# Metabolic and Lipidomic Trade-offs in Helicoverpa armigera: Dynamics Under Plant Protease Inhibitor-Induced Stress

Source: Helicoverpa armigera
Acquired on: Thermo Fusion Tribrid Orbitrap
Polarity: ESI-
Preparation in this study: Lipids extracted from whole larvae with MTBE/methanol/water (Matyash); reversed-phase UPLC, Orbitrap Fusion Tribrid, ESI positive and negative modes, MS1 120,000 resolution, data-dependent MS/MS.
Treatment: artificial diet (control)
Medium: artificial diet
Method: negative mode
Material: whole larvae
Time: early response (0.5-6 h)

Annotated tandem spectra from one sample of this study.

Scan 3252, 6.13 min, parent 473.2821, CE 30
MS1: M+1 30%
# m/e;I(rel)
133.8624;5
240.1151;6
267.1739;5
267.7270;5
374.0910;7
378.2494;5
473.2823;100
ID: No annotation.

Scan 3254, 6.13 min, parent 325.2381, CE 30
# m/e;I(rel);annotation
147.0509;3;
196.2185;3;
279.2327;100;C18H31O2- (CH2O2 lost)
303.3657;3;
ID: Composition C19H33O4-; not identified further. Estimated probability 1.00.

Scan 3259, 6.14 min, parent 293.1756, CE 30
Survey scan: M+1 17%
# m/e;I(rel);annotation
89.0240;2;
192.1150;5;
220.1467;44;C14H20O2-•
221.1545;100;C14H21O2- (C3H4O2 lost)
236.1052;59;C13H16O4-•
ID: Formula only (level 4): ion C17H25O4-; adduct uncertain.

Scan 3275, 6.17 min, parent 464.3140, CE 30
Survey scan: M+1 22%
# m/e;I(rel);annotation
78.9588;19;O3P-
140.0118;22;C2H7NO4P-
146.1724;5;
163.8007;5;
163.8886;5;
191.9467;18;
196.0378;75;C5H11NO5P-
267.2696;35;C18H35O-
403.2626;11;C21H40O5P- (C2H7NO lost)
423.8236;5;
432.0685;5;
453.7978;6;
464.3149;100;precursor
ID: Composition C23H47NO6P-; not identified further. Class: Glycerophospholipids. Estimated probability 1.00.

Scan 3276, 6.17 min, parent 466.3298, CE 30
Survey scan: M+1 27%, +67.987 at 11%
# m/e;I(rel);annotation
94.0405;3;
140.0113;14;C2H7NO4P-
182.1018;3;
199.9835;3;
405.2768;11;C21H42O5P- (C2H7NO lost)
466.3300;100;precursor
ID: Composition C23H49NO6P-; not identified further. Estimated probability 0.92.

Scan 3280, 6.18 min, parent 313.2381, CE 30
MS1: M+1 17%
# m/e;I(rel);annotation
75.0083;24;C2H3O3-
76.0005;11;
129.0917;24;C7H13O2-
137.9070;10;
171.1020;16;C9H15O3-
183.1386;44;C11H19O2-
201.1127;57;C10H17O4-
255.2321;49;C16H31O2- (C2H2O2 lost)
277.2169;20;C18H29O2- (2 H2O lost)
295.2271;16;C18H31O3- (H2O lost)
313.2381;100;precursor
ID: Composition C18H33O4-; not identified further. Class: Fatty Acyls. Estimated probability 1.00.

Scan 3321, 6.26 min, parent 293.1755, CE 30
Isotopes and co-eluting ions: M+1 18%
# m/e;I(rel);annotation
89.0240;2;
192.1152;3;
220.1467;42;C14H20O2-•
221.1545;100;C14H21O2- (C3H4O2 lost)
236.1052;60;C13H16O4-•
ID: Formula only (level 4): ion C17H25O4-; adduct uncertain.

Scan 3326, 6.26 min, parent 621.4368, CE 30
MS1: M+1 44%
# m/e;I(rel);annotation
143.0032;25;
171.1028;100;C9H15O3-
181.1233;29;C11H17O2-
248.9789;29;
291.1970;77;C18H27O3-
293.2124;53;C18H29O3-
311.2232;73;C18H31O4-
408.9601;33;
537.1463;25;
ID: Composition C36H61O8-; not identified further. Estimated probability 0.98.
Candidates, with the chance of each: Daucosterol, CCC(CCC(C)C1CCC2C3CC=C4CC(OC5OC(CO)C(O)C(O)C5O)CCC4(C)C3CCC12C)C(C)C as [M+HCOO]- (0.30); CCCCCC(=CCC=CCCCCCCCC(=O)OC(CCCCCCC=CCC=C(CCCCC)OO)C(=O)O)OO as [M-H]- (0.05); CCC=CCC=CCC=CCCCCCCCC(O)(OO)OC(CCCCCCCC=CCC=CCC=CCC)(OO)OO as [M-H]- (0.04); other (0.61)

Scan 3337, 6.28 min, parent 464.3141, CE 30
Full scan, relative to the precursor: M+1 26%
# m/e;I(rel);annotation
78.9586;12;O3P-
102.9864;10;
140.0113;31;C2H7NO4P-
157.9209;10;
191.9457;25;
196.0375;78;C5H11NO5P-
267.2693;39;C18H35O-
335.6769;10;
387.9872;12;
392.6852;11;
403.2598;14;C21H40O5P- (C2H7NO lost)
464.3160;100;precursor
ID: Composition C23H47NO6P-; not identified further. Class: Glycerophospholipids. Estimated probability 1.00.

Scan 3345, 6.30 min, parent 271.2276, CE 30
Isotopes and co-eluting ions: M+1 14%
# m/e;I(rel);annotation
126.9047;17;
159.8777;12;
225.2221;85;C15H29O- (CH2O2 lost)
253.1814;15;
271.2280;100;precursor
ID: Composition C16H31O3-; not identified further. Class: Fatty Acyls. Estimated probability 1.00.

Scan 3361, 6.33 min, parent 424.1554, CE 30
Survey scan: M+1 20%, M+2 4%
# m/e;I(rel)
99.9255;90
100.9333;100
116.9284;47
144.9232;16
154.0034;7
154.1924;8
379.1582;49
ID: No confident match or formula.

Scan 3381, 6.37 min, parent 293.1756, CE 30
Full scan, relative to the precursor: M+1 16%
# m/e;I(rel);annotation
89.0240;3;
192.1152;3;
218.0944;2;
220.1467;38;C14H20O2-•
221.1546;100;C14H21O2- (C3H4O2 lost)
236.1053;59;C13H16O4-•
ID: Formula only (level 4): ion C17H25O4-; adduct uncertain.

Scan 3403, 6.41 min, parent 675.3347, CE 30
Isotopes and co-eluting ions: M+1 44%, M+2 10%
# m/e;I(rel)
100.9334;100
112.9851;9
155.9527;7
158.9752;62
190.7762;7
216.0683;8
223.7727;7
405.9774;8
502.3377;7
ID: No confident match or formula.

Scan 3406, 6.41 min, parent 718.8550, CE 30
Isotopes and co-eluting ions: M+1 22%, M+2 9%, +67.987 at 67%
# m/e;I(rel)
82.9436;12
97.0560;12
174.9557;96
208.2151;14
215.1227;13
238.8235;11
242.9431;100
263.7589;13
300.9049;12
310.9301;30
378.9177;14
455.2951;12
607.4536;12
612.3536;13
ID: Not annotated.

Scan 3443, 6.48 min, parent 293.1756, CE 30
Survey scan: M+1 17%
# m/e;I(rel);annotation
89.0242;7;C3H5O3-
113.0969;2;
192.1154;4;
220.1468;45;C14H20O2-•
221.1545;100;C14H21O2- (C3H4O2 lost)
236.1052;62;C13H16O4-•
293.1784;4;precursor
ID: Precursor ion composition C17H25O4-; no structure assigned.

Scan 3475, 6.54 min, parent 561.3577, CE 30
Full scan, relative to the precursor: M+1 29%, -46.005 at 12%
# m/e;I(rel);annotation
130.0328;11;C5H8NOS-
145.1048;6;C8H17S-
146.0818;16;C6H12NO3-
172.7952;5;
217.1190;11;C9H17N2O4-
255.2333;15;C16H31O2-
277.1225;100;
317.0016;6;
453.4846;5;
ID: Composition C28H53N2O7S-; not identified further. Estimated probability 0.91.

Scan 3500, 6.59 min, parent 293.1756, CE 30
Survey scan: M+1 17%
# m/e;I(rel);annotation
89.0240;5;C3H5O3-
104.1051;2;
192.1154;5;
220.1468;46;C14H20O2-•
221.1545;100;C14H21O2- (C3H4O2 lost)
236.1053;63;C13H16O4-•
269.0267;2;
293.1794;4;
ID: Precursor ion composition C17H25O4-; no structure assigned.

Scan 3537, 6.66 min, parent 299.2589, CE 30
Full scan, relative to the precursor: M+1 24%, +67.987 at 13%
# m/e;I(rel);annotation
94.9247;12;
119.1603;3;
157.8665;4;
253.2536;100;C17H33O- (CH2O2 lost)
281.2482;3;
284.8208;3;
291.9741;3;
299.2590;89;precursor
ID: Composition C18H35O3-; not identified further. Class: Fatty Acyls. Estimated probability 1.00.

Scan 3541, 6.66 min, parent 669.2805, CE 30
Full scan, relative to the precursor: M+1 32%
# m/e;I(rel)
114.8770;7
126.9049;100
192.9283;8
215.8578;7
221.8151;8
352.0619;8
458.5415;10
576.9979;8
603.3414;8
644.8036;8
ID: Unknown.

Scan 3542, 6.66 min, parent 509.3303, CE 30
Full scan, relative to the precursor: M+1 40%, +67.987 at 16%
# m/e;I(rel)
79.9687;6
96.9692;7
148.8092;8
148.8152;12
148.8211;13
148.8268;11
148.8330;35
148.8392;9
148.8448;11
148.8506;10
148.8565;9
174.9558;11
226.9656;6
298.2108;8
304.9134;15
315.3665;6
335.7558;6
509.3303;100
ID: Not annotated.

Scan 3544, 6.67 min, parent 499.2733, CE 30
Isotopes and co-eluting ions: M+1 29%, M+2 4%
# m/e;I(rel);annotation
79.9572;2;
80.9648;1;
125.0966;1;
158.9778;2;
255.2331;1;
283.2641;59;C18H35O2-
419.3160;2;
499.2732;100;precursor
ID: Best ion formula, uncertain: C26H43O7S-. Estimated probability 0.51.

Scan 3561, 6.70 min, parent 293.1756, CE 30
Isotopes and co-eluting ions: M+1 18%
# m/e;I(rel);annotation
89.0239;5;C3H5O3-
149.8246;2;
192.1154;3;
220.1468;45;C14H20O2-•
221.1544;100;C14H21O2- (C3H4O2 lost)
236.1052;59;C13H16O4-•
267.2743;2;
ID: Precursor ion composition C17H25O4-; no structure assigned.
